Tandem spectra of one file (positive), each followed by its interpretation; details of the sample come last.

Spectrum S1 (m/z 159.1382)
(142.1313,18)
(142.0866,9)
(141.1278,100) [C9H17O+ (H2O lost)]
(132.0807,7)
(131.0862,15)
(117.0704,12)
(114.0921,16)
(114.0554,21)
(99.0812,40) [C6H11O+ (C3H8O lost)]
(98.0609,10)
(97.0290,8)
(96.0451,7)
(86.0608,7)
(81.0707,15) [C6H9+ (C3H10O2 lost)]
(72.0816,9)
(72.0452,13)
(71.0863,56) [C5H11+ (C4H8O2 lost)]
(71.0499,42) [C4H7O+ (C5H12O lost)]
(70.0659,9)
(69.0344,11) [C4H5O+ (C5H14O lost)]
(68.0503,14)
(67.0550,7) [C5H7+ (C4H12O2 lost)]
C9H19O2+; most likely C9H18O2 as [M+H]+. No structure assigned. (p = 0.98). RT = 657 s.
Ranked candidates for C9H18O2 [M+H]+: 1-hydroxynonan-4-one, CCCCCC(=O)CCCO (19%); none of these (81%)

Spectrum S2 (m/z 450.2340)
(271.1551,22) [C14H23O5+]
(254.1474,18)
(253.1441,100) [C14H21O4+]
(235.1340,9) [C14H19O3+]
(229.1439,25) [C12H21O4+]
(217.1235,8) [C14H17O2+]
(209.1545,6) [C13H21O2+]
(193.1228,13) [C12H17O2+]
(183.1386,10) [C11H19O2+]
(166.1311,7)
(165.1279,65) [C11H17O+]
(147.1172,44) [C11H15+]
(135.1174,5) [C10H15+]
(123.1175,13) [C9H15+]
(121.1019,5) [C9H13+]
(121.0654,7) [C8H9O+]
(107.0862,12) [C8H11+]
(105.0705,12) [C8H9+]
(95.0863,6) [C7H11+]
(93.0705,10) [C7H9+]
(85.0291,7) [C4H5O2+]
(81.0707,6) [C6H9+]
C20H36NO10+; most likely C20H32O10 as [M+NH4]+. No structure assigned. (p = 0.97). RT = 669 s

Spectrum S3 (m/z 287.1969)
(287.1967,13) [C14H27N2O4+ (precursor)]
(269.1859,9)
(253.1437,3)
(227.0582,9)
(193.0974,19)
(176.1116,7)
(175.1083,62) [C7H15N2O3+]
(129.1030,10) [C6H13N2O+]
(126.0555,3)
(121.0652,3)
(116.0710,7) [C5H10NO2+]
(115.0869,9) [C5H11N2O+]
(113.0794,9)
(113.0601,3)
(112.0763,100) [C6H10NO+]
(109.1015,3)
(107.0497,8) [C7H7O+]
(95.0862,17) [C7H11+]
(83.0497,3)
(81.0706,7) [C6H9+]
(70.0660,69) [C4H8N+]
(67.0550,3)
C14H27N2O4+; most likely C14H26N2O4 as [M+H]+. No structure assigned. Likely class: Carboxylic acids and derivatives. (p = 0.83). RT = 658 s.
Ranked candidates for C14H26N2O4 [M+H]+: CCCCCCC(=O)NCCCC(NC(C)=O)C(=O)O (in silico) (5%); CCCCCCC(=O)NC(CCCNC(C)=O)C(=O)O (in silico) (5%); none of these (90%)

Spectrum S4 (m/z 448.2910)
(448.2922,21) [C22H42NO8+ (precursor)]
(431.2833,18)
(430.2815,46) [C22H40NO7+ (H2O lost)]
(413.2740,12)
(412.2707,45) [C22H38NO6+ (2 H2O lost)]
(395.2627,10)
(394.2598,36) [C22H36NO5+ (3 H2O lost)]
(376.2485,9)
(275.2011,13)
(188.0711,8) [C11H10NO2+]
(138.0636,8)
(137.0601,17) [C8H9O2+]
(125.0965,21) [C8H13O+]
(120.0661,100) [C4H10NO3+]
(107.0860,10) [C8H11+]
(107.0499,8) [C7H7O+]
(102.0556,53) [C4H8NO2+]
(93.0707,10) [C7H9+]
(86.0971,28) [C5H12N+]
(81.0707,11) [C6H9+]
(74.0608,65) [C3H8NO+]
(56.0504,11) [C3H6N+]
C22H42NO8+; most likely C22H41NO8 as [M+H]+. No structure assigned. (p = 0.82). RT = 663 s

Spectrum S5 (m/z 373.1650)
(373.1640,6) [C21H25O6+ (precursor)]
(356.1585,5)
(355.1547,20)
(201.0917,6) [C13H13O2+]
(194.0898,6)
(193.0864,49) [C11H13O3+]
(187.0757,9) [C12H11O2+]
(176.0791,13)
(175.0758,100) [C11H11O2+]
(168.0740,6)
(167.0707,58) [C9H11O3+]
(161.0600,11) [C10H9O2+]
(160.0521,5)
(147.0808,11) [C10H11O+]
(133.0653,12) [C9H9O+]
(132.0574,5)
(129.0701,4)
(119.0860,7) [C9H11+]
(115.0546,5) [C9H7+]
(107.0496,4)
(105.0705,9) [C8H9+]
(91.0549,4) [C7H7+]
Composition C21H25O6+; not identified further. (p = 1.00). RT = 663 s.
Ranked candidates for C21H26O7 [M+H-H2O]+: COc1cc(CC(CO)c2cc(C=CCO)cc(OC)c2O)cc(OC)c1O (in silico) (10%); none of these (90%)

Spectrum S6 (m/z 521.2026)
(521.2012,48) [C26H33O11+ (precursor)]
(504.1946,7)
(503.1919,23)
(485.1808,6)
(383.1494,5)
(371.1497,17)
(369.1354,8) [C21H21O6+]
(365.1420,10)
(339.1216,2)
(219.0663,4)
(189.0913,5) [C12H13O2+]
(182.0531,8)
(181.0500,100) [C9H9O4+]
(177.0548,6) [C10H9O3+]
(175.0758,8) [C11H11O2+]
(167.0709,12) [C9H11O3+]
(163.0757,5) [C10H11O2+]
(137.0601,41) [C8H9O2+]
(131.0497,11) [C9H7O+]
(111.0444,2)
(97.0291,2)
(85.0291,8) [C4H5O2+]
C26H33O11+; most likely C26H32O11 as [M+H]+. No structure assigned. (p = 0.97). RT = 661 s

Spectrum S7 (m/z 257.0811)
(257.0815,100) [C15H13O4+ (precursor)]
(239.0710,6) [C15H11O3+ (H2O lost)]
(230.0895,3)
(229.0864,16) [C14H13O3+ (CO lost)]
(226.0589,6)
(225.0552,35) [C14H9O3+ (CH4O lost)]
(212.0803,3)
(211.0759,19) [C14H11O2+ (CH2O2 lost)]
(208.0480,5)
(207.0446,22)
(198.0636,6)
(197.0602,30) [C13H9O2+ (C2H4O2 lost)]
(196.0519,3)
(183.0811,12) [C13H11O+ (C2H2O3 lost)]
(183.0452,4) [C12H7O2+ (C3H6O2 lost)]
(171.0447,2) [C11H7O2+ (C4H6O2 lost)]
(169.0653,14) [C12H9O+ (C3H4O3 lost)]
(168.0574,3)
(165.0704,5) [C13H9+ (C2H4O4 lost)]
(155.0853,2)
(155.0496,8) [C11H7O+]
(141.0703,5) [C11H9+]
Composition C15H13O4+; not identified further. (p = 0.99). RT = 669 s

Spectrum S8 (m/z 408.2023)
(373.1664,7) [C21H25O6+ (H2O + NH3 lost)]
(356.1565,7)
(355.1547,28)
(201.0912,4) [C13H13O2+]
(194.0897,8)
(193.0865,70) [C11H13O3+]
(187.0763,3)
(176.0790,10)
(175.0758,100) [C11H11O2+]
(168.0740,3)
(167.0707,37) [C9H11O3+]
(161.0601,12) [C10H9O2+]
(147.0808,8) [C10H11O+]
(133.0654,14) [C9H9O+]
(132.0574,4)
(129.0701,3)
(119.0863,6) [C9H11+]
(107.0495,3)
(105.0706,10) [C8H9+]
(103.0395,4)
(91.0548,4) [C7H7+]
(89.0603,4) [C4H9O2+]
C21H30NO7+; most likely C21H26O7 as [M+NH4]+. No structure assigned. (p = 0.99). RT = 663 s

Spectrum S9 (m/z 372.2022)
(355.2241,7)
(355.1548,22)
(229.1440,6) [C12H21O4+]
(201.0916,8) [C13H13O2+]
(193.0863,56) [C11H13O3+]
(191.0707,6) [C11H11O3+]
(187.0757,10) [C12H11O2+]
(175.0759,100) [C11H11O2+]
(167.0708,73) [C9H11O3+]
(161.0604,15) [C10H9O2+]
(160.0522,7)
(147.0808,11) [C10H11O+]
(137.0600,9) [C8H9O2+]
(133.0651,14) [C9H9O+]
(132.0571,6)
(131.0493,6) [C9H7O+]
(126.0919,30)
(119.0861,9) [C9H11+]
(117.0554,18) [C5H9O3+]
(107.0496,6) [C7H7O+]
(105.0706,11) [C8H9+]
(84.0816,21)
Composition C18H30NO7+; not identified further. (p = 0.91). RT = 660 s

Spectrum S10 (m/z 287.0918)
(287.0922,100) [C16H15O5+ (precursor)]
(273.0756,14)
(272.0683,12)
(257.0813,10) [C15H13O4+ (CH2O lost)]
(255.0657,20) [C15H11O4+ (CH4O lost)]
(241.0868,25) [C15H13O3+ (CH2O2 lost)]
(241.0505,39) [C14H9O4+ (C2H6O lost)]
(238.0630,16) [C15H10O3+•]
(237.0549,11)
(227.0711,57) [C14H11O3+ (C2H4O2 lost)]
(226.0632,24) [C14H10O3+•]
(213.0551,78) [C13H9O3+ (C3H6O2 lost)]
(212.0478,14) [C13H8O3+•]
(211.0749,10)
(210.0663,15)
(209.0603,44) [C14H9O2+ (C2H6O3 lost)]
(199.0761,28) [C13H11O2+ (C3H4O3 lost)]
(198.0683,15) [C13H10O2+•]
(197.0601,19) [C13H9O2+ (C3H6O3 lost)]
(185.0599,26) [C12H9O2+]
(184.0520,12) [C12H8O2+•]
(181.0653,48) [C13H9O+]
Composition C16H15O5+; not identified further. (p = 1.00). RT = 666 s

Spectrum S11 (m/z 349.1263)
(349.1268,100) [C16H22NaO7+ (precursor)]
(319.1146,2)
(318.1086,2)
(290.1870,1)
(233.0752,5)
(232.0712,34) [C11H13NaO4+•]
(217.0482,3) [C10H10NaO4+]
(177.0551,1)
(149.0601,1)
(107.0498,2) [C7H7O+]
(60.0453,6)
C16H22NaO7+; most likely C16H22O7 as [M+Na]+. No structure assigned. (p = 0.98). RT = 660 s.
Ranked candidates for C16H22O7 [M+Na]+: COc1cc(C=CCO)cc(OC)c1OC(CO)COC(C)=O (in silico) (7%); COC(=O)C(C)(O)COc1c(OC)cc(C=CCO)cc1OC (in silico) (3%); none of these (90%)

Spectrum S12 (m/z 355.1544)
(355.1546,58) [C21H23O5+ (precursor)]
(201.0915,8) [C13H13O2+]
(194.0897,3)
(193.0864,28) [C11H13O3+]
(189.0916,3)
(176.0792,10)
(175.0758,100) [C11H11O2+]
(169.0652,17) [C12H9O+]
(168.0738,4)
(167.0706,44) [C9H11O3+]
(161.0601,11) [C10H9O2+]
(160.0521,4)
(147.0808,18) [C10H11O+]
(141.0702,8) [C11H9+]
(133.0653,8) [C9H9O+]
(132.0575,4)
(129.0706,4)
(119.0860,8) [C9H11+]
(117.0707,4)
(115.0546,4)
(105.0705,6) [C8H9+]
(91.0549,5) [C7H7+]
Composition C21H23O5+; not identified further. (p = 0.99). RT = 663 s

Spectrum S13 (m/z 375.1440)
(358.1742,4)
(357.1707,14)
(325.1442,8)
(193.0865,5) [C11H13O3+]
(175.0759,7) [C11H11O2+]
(168.0741,5)
(167.0707,52) [C9H11O3+]
(164.0791,3)
(163.0757,32) [C10H11O2+]
(161.0600,3)
(151.0758,8) [C9H11O2+]
(138.0634,7)
(137.0601,100) [C8H9O2+]
(135.0809,5) [C9H11O+]
(133.0653,4) [C9H9O+]
(131.0496,13) [C9H7O+]
(122.0366,4)
(107.0497,6) [C7H7O+]
(105.0706,3)
(103.0549,6) [C8H7+]
(91.0549,3)
(79.0549,3)
Composition C20H23O7+; not identified further. (p = 1.00). RT = 662 s

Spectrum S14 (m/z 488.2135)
(391.9874,8)
(226.0792,11)
(225.0764,100) [C11H13O5+]
(223.0973,9) [C12H15O4+]
(207.0658,41) [C11H11O4+]
(189.0549,46) [C11H9O3+]
(179.0705,84) [C10H11O3+]
(145.0650,51) [C10H9O+]
(145.0502,29) [C6H9O4+]
(127.0395,12) [C6H7O3+]
(121.0654,8) [C8H9O+]
(117.0705,11) [C9H9+]
(107.0498,17) [C7H7O+]
(97.0288,9) [C5H5O2+]
(92.0584,11)
(91.0550,98) [C7H7+]
(86.0967,12)
(85.0652,14) [C5H9O+]
(85.0292,62) [C4H5O2+]
(73.0291,61) [C3H5O2+]
(70.0659,10)
(69.0340,19) [C4H5O+]
C22H34NO11+; most likely C22H30O11 as [M+NH4]+. No structure assigned. (p = 0.98). RT = 656 s

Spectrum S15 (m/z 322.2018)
(322.2024,100) [C18H28NO4+ (precursor)]
(305.1936,19)
(304.1913,93)
(291.1009,7)
(286.1805,28)
(276.1979,11) [C17H26NO2+ (CH2O2 lost)]
(276.1238,7)
(259.0759,12)
(258.1848,13)
(182.0820,55) [C9H12NO3+]
(164.0710,68) [C9H10NO2+]
(151.0956,11)
(150.0917,95) [C9H12NO+]
(137.0599,14) [C8H9O2+]
(136.0760,26) [C8H10NO+]
(124.0765,21) [C7H10NO+]
(121.0892,13) [C8H11N+•]
(116.0711,23) [C5H10NO2+]
(95.0859,13) [C7H11+]
(91.0549,18) [C7H7+]
(79.0550,7) [C6H7+]
(70.0660,32) [C4H8N+]
Composition C18H28NO4+; not identified further. (p = 0.99). RT = 658 s

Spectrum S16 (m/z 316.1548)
(316.1551,29) [C18H22NO4+ (precursor)]
(139.0952,3)
(138.0917,30) [C8H12NO+]
(138.0635,5)
(137.0601,49) [C8H9O2+]
(122.0686,9)
(121.0653,100) [C8H9O+]
(103.0549,2)
(93.0706,4)
(91.0550,2)
Composition C18H22NO4+; not identified further. Likely class: Phenols. (p = 1.00). RT = 669 s

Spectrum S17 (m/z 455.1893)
(455.1895,100) [C20H32NaO10+ (precursor)]
(303.0692,2)
(294.1400,3)
(293.1367,16) [C14H22NaO5+]
(275.1262,1) [C14H20NaO4+]
(231.1361,2) [C13H20NaO2+]
(229.1548,1)
(204.0566,1)
(203.0533,9) [C6H12NaO6+]
(143.0318,1)
C20H32NaO10+; most likely C20H32O10 as [M+Na]+. No structure assigned. (p = 0.98). RT = 669 s

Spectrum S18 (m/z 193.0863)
(193.0861,100) [C11H13O3+ (precursor)]
(178.0626,3)
(177.0549,2) [C10H9O3+ (CH4 lost)]
(176.0710,3)
(162.0634,7)
(161.0601,47) [C10H9O2+ (CH4O lost)]
(148.0762,3)
(135.0443,10) [C8H7O2+ (C3H6O lost)]
(134.0687,8)
(133.1015,4)
(133.0652,49) [C9H9O+ (C2H4O2 lost)]
(132.0578,2)
(126.0555,2)
(118.0418,3)
(115.0548,6) [C9H7+ (C2H6O3 lost)]
(108.0450,2)
(106.0736,6)
(105.0705,45) [C8H9+ (C3H4O3 lost)]
(103.0551,4) [C8H7+ (C3H6O3 lost)]
(98.0607,10)
(91.0549,5) [C7H7+]
(79.0550,3) [C6H7+]
Composition C11H13O3+; not identified further. (p = 1.00). RT = 663 s

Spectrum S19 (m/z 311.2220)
(311.2226,22) [C18H31O4+ (precursor)]
(293.2124,40) [C18H29O3+ (H2O lost)]
(275.2012,34) [C18H27O2+ (2 H2O lost)]
(267.1444,18)
(239.1499,31)
(133.0864,15)
(125.0963,22) [C8H13O+]
(109.1015,14) [C8H13+]
(107.0859,18) [C8H11+]
(107.0497,70) [C7H7O+]
(106.0502,16)
(105.0703,15) [C8H9+]
(95.0864,29) [C7H11+]
(93.0704,15) [C7H9+]
(91.0548,15) [C7H7+]
(89.0605,29)
(85.0653,18) [C5H9O+]
(81.0707,30) [C6H9+]
(79.0548,16) [C6H7+]
(73.0293,100) [C3H5O2+]
(69.0706,21) [C5H9+]
(67.0549,20) [C5H7+]
Composition C18H31O4+; not identified further. (p = 1.00). RT = 662 s

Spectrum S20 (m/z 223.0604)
(223.0607,46) [C11H11O5+ (precursor)]
(208.0370,11) [C10H8O5+•]
(206.0823,13)
(205.0986,13)
(195.0656,14) [C10H11O4+ (CO lost)]
(183.0786,15)
(165.0550,89) [C9H9O3+ (C2H2O2 lost)]
(163.0395,23) [C9H7O3+ (C2H4O2 lost)]
(159.9696,13)
(155.0473,17)
(135.0447,16) [C8H7O2+ (C3H4O3 lost)]
(127.0161,25)
(121.0653,47) [C8H9O+]
(119.0498,19) [C8H7O+]
(98.9848,54)
(95.0499,13) [C6H7O+]
(93.0706,100) [C7H9+]
(91.0549,38) [C7H7+]
(81.0342,26) [C5H5O+]
(79.0550,42) [C6H7+]
(60.0817,15)
(58.0660,32)
Composition C11H11O5+; not identified further. (p = 1.00). RT = 663 s

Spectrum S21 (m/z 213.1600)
(213.1606,37) [C11H21N2O2+ (precursor)]
(195.1387,5)
(177.1282,6)
(177.1041,5)
(135.1173,11) [C10H15+ (CH6N2O2 lost)]
(131.0813,6) [C5H11N2O2+ (C6H10 lost)]
(121.1017,5) [C9H13+ (C2H8N2O2 lost)]
(114.0555,5) [C5H8NO2+ (C6H13N lost)]
(113.0603,6) [C6H9O2+]
(107.0861,5) [C8H11+]
(97.0656,5) [C6H9O+]
(95.0862,10) [C7H11+]
(93.0706,11) [C7H9+]
(91.0548,5) [C7H7+]
(89.0795,6)
(88.0764,100) [C4H10NO+]
(83.0863,9) [C6H11+]
(81.0705,12) [C6H9+]
(71.0500,6) [C4H7O+]
(70.0658,6) [C4H8N+]
(67.0553,5) [C5H7+]
(55.0552,5) [C4H7+]
C11H21N2O2+; most likely C11H20N2O2 as [M+H]+. No structure assigned. (p = 0.97). RT = 655 s.
Ranked candidates for C11H20N2O2 [M+H]+: N-cyclohexylmorpholine-4-carboxamide, O=C(NC1CCCCC1)N1CCOCC1 (15%); none of these (85%)

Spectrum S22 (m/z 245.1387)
(245.1390,85) [C12H21O5+ (precursor)]
(228.1024,72)
(227.1283,18) [C12H19O4+ (H2O lost)]
(200.1075,36)
(185.1176,10) [C10H17O3+ (C2H4O2 lost)]
(181.1229,9) [C11H17O2+ (CH2O2 + H2O lost)]
(163.1121,24) [C11H15O+ (CH6O4 lost)]
(145.1015,13) [C11H13+]
(139.1122,21) [C9H15O+]
(135.1173,15) [C10H15+]
(133.0654,8) [C9H9O+]
(121.1017,53) [C9H13+]
(121.0654,100) [C8H9O+]
(119.0861,7) [C9H11+]
(107.0862,8) [C8H11+]
(107.0498,13) [C7H7O+]
(95.0862,9) [C7H11+]
(93.0706,27) [C7H9+]
(81.0706,16) [C6H9+]
(79.0550,18) [C6H7+]
(69.0707,10) [C5H9+]
(67.0550,9) [C5H7+]
Composition C12H21O5+; not identified further. (p = 0.99). RT = 670 s

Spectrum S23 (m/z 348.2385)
(348.2404,30) [C17H34NO6+ (precursor)]
(312.2202,9)
(294.2136,8)
(276.2056,4)
(243.1147,19)
(199.1237,3)
(190.1231,28) [C12H16NO+]
(171.0920,12)
(170.0970,9) [C12H12N+]
(137.0602,17) [C8H9O2+]
(127.0398,3)
(119.0732,8)
(107.0498,58) [C7H7O+]
(106.0504,11) [C3H8NO3+]
(105.0707,4)
(95.0862,5) [C7H11+]
(93.0705,11) [C7H9+]
(81.0705,9) [C6H9+]
(79.0550,4)
(74.0609,100) [C3H8NO+]
(69.0706,4)
(60.0452,4)
C17H34NO6+ fits the precursor and fragments; [M+H]+ of C17H33NO6. Structure not assigned. RT = 652 s

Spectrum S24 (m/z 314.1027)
(314.1022,4) [C17H16NO5+ (precursor)]
(283.0974,3)
(168.0376,6)
(167.0343,67) [C8H7O4+]
(149.0797,5)
(148.0761,42) [C9H10NO+]
(135.0448,2)
(132.0530,10)
(131.0496,100) [C9H7O+]
(121.0288,9) [C7H5O2+]
(105.0705,2)
(103.0548,18) [C8H7+]
(65.0393,3)
C17H16NO5+; most likely C17H15NO5 as [M+H]+. No structure assigned. (p = 0.75). RT = 654 s

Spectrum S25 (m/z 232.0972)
(232.0957,7) [C13H14NO3+ (precursor)]
(215.0826,9)
(201.1241,2)
(187.0965,14)
(186.0920,100) [C12H12NO+ (CH2O2 lost)]
(174.1283,4)
(173.0722,3)
(159.1002,4)
(158.0970,21) [C11H12N+ (C2H2O3 lost)]
(144.0809,2)
(126.0923,2)
(92.0583,4)
(91.0550,48) [C7H7+]
(81.0342,3)
(80.0504,3)
(72.0816,4)
C13H14NO3+; most likely C13H13NO3 as [M+H]+. No structure assigned. (p = 0.87). RT = 650 s

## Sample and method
Organism or sample type: Cyrtopodium glutiniferum
MS platform: Q Exactive Plus
Preparation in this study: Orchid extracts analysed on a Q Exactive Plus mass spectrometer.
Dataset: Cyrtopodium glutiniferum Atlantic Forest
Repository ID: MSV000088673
